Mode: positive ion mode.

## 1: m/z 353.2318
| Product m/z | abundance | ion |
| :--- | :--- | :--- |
| 81.0699 | 644 | C6H9+ |
| 93.0698 | 888 | C7H9+ |
| 95.0854 | 706 | C7H11+ |
| 97.0647 | 408 | C6H9O+ |
| 105.0696 | 401 | C8H9+ |
| 107.0856 | 689 | C8H11+ |
| 109.0646 | 410 | C7H9O+ |
| 109.1009 | 999 | C8H13+ |
| 119.0854 | 359 | C9H11+ |
| 121.1005 | 631 |  |
| 123.0798 | 675 | C8H11O+ |
| 123.1164 | 468 | C9H15+ |
| 131.0850 | 362 | C10H11+ |
| 133.1007 | 620 |  |
| 137.0957 | 529 | C9H13O+ |
| 145.1005 | 505 |  |
| 147.1166 | 467 | C11H15+ |
| 159.1160 | 585 | C12H15+ |
| 161.0960 | 379 | C11H13O+ |
| 171.1011 | 406 | C9H15O3+ |
| 175.1116 | 455 | C12H15O+ |
| 187.1478 | 353 | C14H19+ |
| 217.1584 | 602 | C15H21O+ |
| 299.2002 | 422 | C20H27O2+ loss of 3 H2O |
| 300.2031 | 551 |  |
| 317.2098 | 724 | C20H29O3+ loss of 2 H2O |
| 318.1761 | 356 |  |
| 335.2188 | 609 |  |
Result: Ion formula C20H33O5+; adduct and structure open. (p = 1.00). RT 9.0 min.
